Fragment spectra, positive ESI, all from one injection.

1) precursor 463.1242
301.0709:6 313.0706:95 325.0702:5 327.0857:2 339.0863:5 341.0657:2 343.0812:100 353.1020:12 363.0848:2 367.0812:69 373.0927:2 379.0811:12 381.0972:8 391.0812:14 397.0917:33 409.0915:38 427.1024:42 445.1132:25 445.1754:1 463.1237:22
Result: Ion formula C22H23O11+; adduct and structure open. Class: Flavonoids. tR 276 s.
Peaks:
463.1237 precursor
445.1132 C22H21O10+ (loss of H2O)
427.1024 C22H19O9+ (loss of 2 H2O)
409.0915 C22H17O8+ (loss of 3 H2O)
397.0917 C21H17O8+ (loss of CH6O3)
391.0812 C22H15O7+ (loss of H8O4)
381.0972 C21H17O7+ (loss of CH6O4)
379.0811 C21H15O7+ (loss of CH8O4)
367.0812 C20H15O7+ (loss of C2H8O4)
353.1020 C20H17O6+
343.0812 C18H15O7+
339.0863 C19H15O6+
325.0702 C18H13O6+
313.0706 C17H13O6+
301.0709 C16H13O6+

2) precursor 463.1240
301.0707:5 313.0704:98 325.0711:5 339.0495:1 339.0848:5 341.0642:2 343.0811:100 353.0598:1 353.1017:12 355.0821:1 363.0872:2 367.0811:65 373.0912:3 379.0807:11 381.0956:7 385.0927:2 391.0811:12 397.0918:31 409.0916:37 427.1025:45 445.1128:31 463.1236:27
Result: Ion formula C22H23O11+; adduct and structure open. Class: Flavonoids. tR 279 s.
Peaks:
463.1236 precursor
445.1128 C22H21O10+ (loss of H2O)
427.1025 C22H19O9+ (loss of 2 H2O)
409.0916 C22H17O8+ (loss of 3 H2O)
397.0918 C21H17O8+ (loss of CH6O3)
391.0811 C22H15O7+ (loss of H8O4)
381.0956 C21H17O7+ (loss of CH6O4)
379.0807 C21H15O7+ (loss of CH8O4)
367.0811 C20H15O7+ (loss of C2H8O4)
353.1017 C20H17O6+
343.0811 C18H15O7+
325.0711 C18H13O6+
313.0704 C17H13O6+
301.0707 C16H13O6+

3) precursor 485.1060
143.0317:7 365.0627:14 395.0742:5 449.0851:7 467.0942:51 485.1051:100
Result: Likely formula C22H22O11 ([M+Na]+, ion C22H22NaO11+). tR 280 s.
Peaks:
485.1051 precursor
467.0942 C22H20NaO10+ (loss of H2O)
395.0742 C19H16NaO8+ (loss of C3H6O3)
365.0627 C18H14NaO7+
143.0317 C4H8NaO4+

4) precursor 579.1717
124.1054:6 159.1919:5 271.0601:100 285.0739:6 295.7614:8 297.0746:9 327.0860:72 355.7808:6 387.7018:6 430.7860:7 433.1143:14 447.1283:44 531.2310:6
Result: Ion formula C27H31O14+; adduct and structure open. tR 280 s.
Peaks:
447.1283 C22H23O10+
433.1143 C21H21O10+
327.0860 C18H15O6+
297.0746 C17H13O5+
271.0601 C15H11O5+

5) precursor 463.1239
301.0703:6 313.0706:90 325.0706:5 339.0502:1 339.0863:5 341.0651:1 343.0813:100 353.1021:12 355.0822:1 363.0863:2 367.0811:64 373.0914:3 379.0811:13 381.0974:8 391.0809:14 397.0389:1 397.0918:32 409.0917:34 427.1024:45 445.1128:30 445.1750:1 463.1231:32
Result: Ion formula C22H23O11+; adduct and structure open. Class: Flavonoids. tR 280 s.
Peaks:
463.1231 precursor
445.1128 C22H21O10+ (loss of H2O)
427.1024 C22H19O9+ (loss of 2 H2O)
409.0917 C22H17O8+ (loss of 3 H2O)
397.0918 C21H17O8+ (loss of CH6O3)
391.0809 C22H15O7+ (loss of H8O4)
381.0974 C21H17O7+ (loss of CH6O4)
379.0811 C21H15O7+ (loss of CH8O4)
367.0811 C20H15O7+ (loss of C2H8O4)
353.1021 C20H17O6+
343.0813 C18H15O7+
339.0863 C19H15O6+
325.0706 C18H13O6+
313.0706 C17H13O6+
301.0703 C16H13O6+

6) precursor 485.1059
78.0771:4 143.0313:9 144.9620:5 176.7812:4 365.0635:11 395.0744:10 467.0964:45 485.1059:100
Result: Likely formula C22H22O11 ([M+Na]+, ion C22H22NaO11+). tR 280 s.
Peaks:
485.1059 precursor
467.0964 C22H20NaO10+ (loss of H2O)
395.0744 C19H16NaO8+ (loss of C3H6O3)
365.0635 C18H14NaO7+
143.0313 C4H8NaO4+

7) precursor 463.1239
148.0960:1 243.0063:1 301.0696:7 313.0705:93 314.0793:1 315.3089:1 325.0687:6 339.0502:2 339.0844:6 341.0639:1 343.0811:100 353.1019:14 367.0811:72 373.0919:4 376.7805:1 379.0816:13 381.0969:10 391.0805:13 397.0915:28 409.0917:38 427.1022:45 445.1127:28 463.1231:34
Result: Ion formula C22H23O11+; adduct and structure open. Class: Flavonoids. tR 281 s.
Peaks:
463.1231 precursor
445.1127 C22H21O10+ (loss of H2O)
427.1022 C22H19O9+ (loss of 2 H2O)
409.0917 C22H17O8+ (loss of 3 H2O)
397.0915 C21H17O8+ (loss of CH6O3)
391.0805 C22H15O7+ (loss of H8O4)
381.0969 C21H17O7+ (loss of CH6O4)
379.0816 C21H15O7+ (loss of CH8O4)
367.0811 C20H15O7+ (loss of C2H8O4)
353.1019 C20H17O6+
343.0811 C18H15O7+
313.0705 C17H13O6+
301.0696 C16H13O6+

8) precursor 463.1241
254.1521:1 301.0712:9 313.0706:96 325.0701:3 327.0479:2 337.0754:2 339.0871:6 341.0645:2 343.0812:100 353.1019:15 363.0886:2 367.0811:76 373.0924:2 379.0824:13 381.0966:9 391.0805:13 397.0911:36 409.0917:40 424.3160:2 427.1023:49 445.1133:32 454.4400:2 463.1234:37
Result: Ion formula C22H23O11+; adduct and structure open. Class: Flavonoids. tR 282 s.
Peaks:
463.1234 precursor
445.1133 C22H21O10+ (loss of H2O)
427.1023 C22H19O9+ (loss of 2 H2O)
409.0917 C22H17O8+ (loss of 3 H2O)
397.0911 C21H17O8+ (loss of CH6O3)
391.0805 C22H15O7+ (loss of H8O4)
381.0966 C21H17O7+ (loss of CH6O4)
379.0824 C21H15O7+ (loss of CH8O4)
367.0811 C20H15O7+ (loss of C2H8O4)
353.1019 C20H17O6+
343.0812 C18H15O7+
339.0871 C19H15O6+
313.0706 C17H13O6+
301.0712 C16H13O6+

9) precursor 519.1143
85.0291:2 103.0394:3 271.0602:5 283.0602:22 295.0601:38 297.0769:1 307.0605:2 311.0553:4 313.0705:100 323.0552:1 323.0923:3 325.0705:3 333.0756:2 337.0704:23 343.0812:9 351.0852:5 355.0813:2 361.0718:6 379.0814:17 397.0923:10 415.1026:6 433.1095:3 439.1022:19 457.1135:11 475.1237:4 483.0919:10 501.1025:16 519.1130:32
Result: Likely formula C24H22O13 ([M+H]+, ion C24H23O13+). tR 282 s.
Peaks:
519.1130 precursor
501.1025 C24H21O12+ (loss of H2O)
483.0919 C24H19O11+ (loss of 2 H2O)
475.1237 C23H23O11+ (loss of CO2)
457.1135 C23H21O10+ (loss of CH2O3)
439.1022 C23H19O9+ (loss of CH4O4)
415.1026 C21H19O9+
397.0923 C21H17O8+
379.0814 C21H15O7+
361.0718 C21H13O6+
351.0852 C20H15O6+
343.0812 C18H15O7+
337.0704 C19H13O6+
313.0705 C17H13O6+
295.0601 C17H11O5+
283.0602 C16H11O5+
271.0602 C15H11O5+

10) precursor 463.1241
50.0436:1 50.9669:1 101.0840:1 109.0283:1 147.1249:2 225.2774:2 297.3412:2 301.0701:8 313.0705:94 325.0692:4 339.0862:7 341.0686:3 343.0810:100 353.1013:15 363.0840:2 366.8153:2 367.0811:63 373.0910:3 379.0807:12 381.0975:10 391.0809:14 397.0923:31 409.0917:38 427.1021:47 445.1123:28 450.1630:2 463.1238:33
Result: Ion formula C22H23O11+; adduct and structure open. tR 283 s.
Peaks:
463.1238 precursor
445.1123 C22H21O10+ (loss of H2O)
427.1021 C22H19O9+ (loss of 2 H2O)
409.0917 C22H17O8+ (loss of 3 H2O)
397.0923 C21H17O8+ (loss of CH6O3)
391.0809 C22H15O7+ (loss of H8O4)
381.0975 C21H17O7+ (loss of CH6O4)
379.0807 C21H15O7+ (loss of CH8O4)
367.0811 C20H15O7+ (loss of C2H8O4)
353.1013 C20H17O6+
343.0810 C18H15O7+
339.0862 C19H15O6+
313.0705 C17H13O6+
301.0701 C16H13O6+

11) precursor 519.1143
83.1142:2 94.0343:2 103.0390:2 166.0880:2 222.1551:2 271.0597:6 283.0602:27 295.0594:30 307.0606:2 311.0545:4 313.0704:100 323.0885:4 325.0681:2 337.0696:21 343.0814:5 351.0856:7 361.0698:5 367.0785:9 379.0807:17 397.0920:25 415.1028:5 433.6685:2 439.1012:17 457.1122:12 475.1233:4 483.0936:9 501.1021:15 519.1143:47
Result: Likely formula C24H22O13 ([M+H]+, ion C24H23O13+). tR 283 s.
Peaks:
519.1143 precursor
501.1021 C24H21O12+ (loss of H2O)
483.0936 C24H19O11+ (loss of 2 H2O)
475.1233 C23H23O11+ (loss of CO2)
457.1122 C23H21O10+ (loss of CH2O3)
439.1012 C23H19O9+ (loss of CH4O4)
415.1028 C21H19O9+
397.0920 C21H17O8+
379.0807 C21H15O7+
361.0698 C21H13O6+
351.0856 C20H15O6+
343.0814 C18H15O7+
337.0696 C19H13O6+
313.0704 C17H13O6+
295.0594 C17H11O5+
283.0602 C16H11O5+
271.0597 C15H11O5+

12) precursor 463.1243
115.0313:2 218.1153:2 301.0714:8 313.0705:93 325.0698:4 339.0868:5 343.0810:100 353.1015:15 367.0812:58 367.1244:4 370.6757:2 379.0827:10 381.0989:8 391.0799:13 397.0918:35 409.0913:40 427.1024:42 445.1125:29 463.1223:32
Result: Ion formula C22H23O11+; adduct and structure open. Class: Flavonoids. tR 284 s.
Peaks:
463.1223 precursor
445.1125 C22H21O10+ (loss of H2O)
427.1024 C22H19O9+ (loss of 2 H2O)
409.0913 C22H17O8+ (loss of 3 H2O)
397.0918 C21H17O8+ (loss of CH6O3)
391.0799 C22H15O7+ (loss of H8O4)
381.0989 C21H17O7+ (loss of CH6O4)
379.0827 C21H15O7+ (loss of CH8O4)
367.0812 C20H15O7+ (loss of C2H8O4)
353.1015 C20H17O6+
343.0810 C18H15O7+
339.0868 C19H15O6+
325.0698 C18H13O6+
313.0705 C17H13O6+
301.0714 C16H13O6+

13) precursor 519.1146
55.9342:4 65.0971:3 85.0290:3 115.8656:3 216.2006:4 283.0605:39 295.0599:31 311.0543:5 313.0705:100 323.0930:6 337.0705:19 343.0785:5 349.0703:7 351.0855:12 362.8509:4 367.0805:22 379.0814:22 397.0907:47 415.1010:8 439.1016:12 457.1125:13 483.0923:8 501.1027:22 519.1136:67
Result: Likely formula C24H22O13 ([M+H]+, ion C24H23O13+). tR 284 s.
Peaks:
519.1136 precursor
501.1027 C24H21O12+ (loss of H2O)
483.0923 C24H19O11+ (loss of 2 H2O)
457.1125 C23H21O10+ (loss of CH2O3)
439.1016 C23H19O9+ (loss of CH4O4)
415.1010 C21H19O9+
397.0907 C21H17O8+
379.0814 C21H15O7+
367.0805 C20H15O7+
351.0855 C20H15O6+
349.0703 C20H13O6+
337.0705 C19H13O6+
323.0930 C19H15O5+
313.0705 C17H13O6+
311.0543 C17H11O6+
295.0599 C17H11O5+
283.0605 C16H11O5+

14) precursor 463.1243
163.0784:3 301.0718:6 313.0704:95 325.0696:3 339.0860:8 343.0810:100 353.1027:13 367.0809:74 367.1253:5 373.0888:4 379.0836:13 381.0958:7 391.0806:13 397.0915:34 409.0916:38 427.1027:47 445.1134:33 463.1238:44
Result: Ion formula C22H23O11+; adduct and structure open. tR 285 s.
Peaks:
463.1238 precursor
445.1134 C22H21O10+ (loss of H2O)
427.1027 C22H19O9+ (loss of 2 H2O)
409.0916 C22H17O8+ (loss of 3 H2O)
397.0915 C21H17O8+ (loss of CH6O3)
391.0806 C22H15O7+ (loss of H8O4)
381.0958 C21H17O7+ (loss of CH6O4)
379.0836 C21H15O7+ (loss of CH8O4)
367.0809 C20H15O7+ (loss of C2H8O4)
353.1027 C20H17O6+
343.0810 C18H15O7+
339.0860 C19H15O6+
313.0704 C17H13O6+
301.0718 C16H13O6+

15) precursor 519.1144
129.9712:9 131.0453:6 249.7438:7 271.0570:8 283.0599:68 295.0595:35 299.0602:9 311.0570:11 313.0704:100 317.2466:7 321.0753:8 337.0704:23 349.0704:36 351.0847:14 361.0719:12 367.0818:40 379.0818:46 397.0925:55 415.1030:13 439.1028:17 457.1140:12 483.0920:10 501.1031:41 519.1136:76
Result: Likely formula C24H22O13 ([M+H]+, ion C24H23O13+). tR 285 s.
Peaks:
519.1136 precursor
501.1031 C24H21O12+ (loss of H2O)
483.0920 C24H19O11+ (loss of 2 H2O)
457.1140 C23H21O10+ (loss of CH2O3)
439.1028 C23H19O9+ (loss of CH4O4)
415.1030 C21H19O9+
397.0925 C21H17O8+
379.0818 C21H15O7+
367.0818 C20H15O7+
361.0719 C21H13O6+
349.0704 C20H13O6+
337.0704 C19H13O6+
321.0753 C19H13O5+
313.0704 C17H13O6+
311.0570 C17H11O6+
299.0602 C9H15O11+
295.0595 C17H11O5+
283.0599 C16H11O5+

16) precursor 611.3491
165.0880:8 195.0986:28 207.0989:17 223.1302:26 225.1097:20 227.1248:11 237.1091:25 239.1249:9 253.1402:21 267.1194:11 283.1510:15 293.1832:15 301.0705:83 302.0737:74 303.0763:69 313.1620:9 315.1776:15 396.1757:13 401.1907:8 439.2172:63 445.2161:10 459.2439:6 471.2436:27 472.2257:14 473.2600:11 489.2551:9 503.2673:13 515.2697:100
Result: No confident match or formula. tR 285 s.

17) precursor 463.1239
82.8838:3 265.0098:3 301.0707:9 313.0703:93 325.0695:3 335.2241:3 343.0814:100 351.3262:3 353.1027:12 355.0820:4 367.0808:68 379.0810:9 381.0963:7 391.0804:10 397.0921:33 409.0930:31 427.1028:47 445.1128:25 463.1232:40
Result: Ion formula C22H23O11+; adduct and structure open. Class: Flavonoids. tR 286 s.
Peaks:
463.1232 precursor
445.1128 C22H21O10+ (loss of H2O)
427.1028 C22H19O9+ (loss of 2 H2O)
409.0930 C22H17O8+ (loss of 3 H2O)
397.0921 C21H17O8+ (loss of CH6O3)
391.0804 C22H15O7+ (loss of H8O4)
381.0963 C21H17O7+ (loss of CH6O4)
379.0810 C21H15O7+ (loss of CH8O4)
367.0808 C20H15O7+ (loss of C2H8O4)
353.1027 C20H17O6+
343.0814 C18H15O7+
313.0703 C17H13O6+
301.0707 C16H13O6+

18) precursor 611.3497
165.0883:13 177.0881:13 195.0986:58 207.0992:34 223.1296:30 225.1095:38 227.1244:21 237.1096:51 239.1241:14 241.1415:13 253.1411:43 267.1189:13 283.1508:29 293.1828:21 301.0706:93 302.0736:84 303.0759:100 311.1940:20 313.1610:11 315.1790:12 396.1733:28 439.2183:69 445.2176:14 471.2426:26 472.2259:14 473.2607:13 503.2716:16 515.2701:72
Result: Unknown. tR 286 s.

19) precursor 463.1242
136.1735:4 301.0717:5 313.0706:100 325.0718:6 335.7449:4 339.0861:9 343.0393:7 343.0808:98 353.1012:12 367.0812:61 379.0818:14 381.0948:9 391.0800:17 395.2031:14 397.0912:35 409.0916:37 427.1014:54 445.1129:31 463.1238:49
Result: Ion formula C22H23O11+; adduct and structure open. tR 287 s.
Peaks:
463.1238 precursor
445.1129 C22H21O10+ (loss of H2O)
427.1014 C22H19O9+ (loss of 2 H2O)
409.0916 C22H17O8+ (loss of 3 H2O)
397.0912 C21H17O8+ (loss of CH6O3)
391.0800 C22H15O7+ (loss of H8O4)
379.0818 C21H15O7+ (loss of CH8O4)
367.0812 C20H15O7+ (loss of C2H8O4)
353.1012 C20H17O6+
343.0808 C18H15O7+
339.0861 C19H15O6+
325.0718 C18H13O6+
313.0706 C17H13O6+
301.0717 C16H13O6+

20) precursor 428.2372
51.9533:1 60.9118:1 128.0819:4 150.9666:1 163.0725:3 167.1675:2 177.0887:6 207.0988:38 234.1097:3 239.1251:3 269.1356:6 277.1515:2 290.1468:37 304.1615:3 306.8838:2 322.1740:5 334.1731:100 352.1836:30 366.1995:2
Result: Unassigned. tR 287 s.

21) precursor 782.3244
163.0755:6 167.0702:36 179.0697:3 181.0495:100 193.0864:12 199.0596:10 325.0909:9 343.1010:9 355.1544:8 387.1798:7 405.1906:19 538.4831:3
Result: Not annotated. tR 289 s.

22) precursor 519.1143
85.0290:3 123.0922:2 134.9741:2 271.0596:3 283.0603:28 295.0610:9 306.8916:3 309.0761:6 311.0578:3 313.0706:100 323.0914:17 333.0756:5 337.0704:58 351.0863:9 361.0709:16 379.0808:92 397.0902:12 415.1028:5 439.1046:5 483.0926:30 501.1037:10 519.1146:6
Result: Likely formula C24H22O13 ([M+H]+, ion C24H23O13+). tR 289 s.
Peaks:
519.1146 precursor
501.1037 C24H21O12+ (loss of H2O)
483.0926 C24H19O11+ (loss of 2 H2O)
439.1046 C23H19O9+ (loss of CH4O4)
415.1028 C21H19O9+
397.0902 C21H17O8+
379.0808 C21H15O7+
361.0709 C21H13O6+
351.0863 C20H15O6+
337.0704 C19H13O6+
333.0756 C20H13O5+
323.0914 C19H15O5+
313.0706 C17H13O6+
309.0761 C18H13O5+
295.0610 C17H11O5+
283.0603 C16H11O5+

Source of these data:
Source: Maranta leuconeura
Mass spectrometer: Orbitrap Fusion
Material: leaf
Setting: botanical garden, adult live plants
Project: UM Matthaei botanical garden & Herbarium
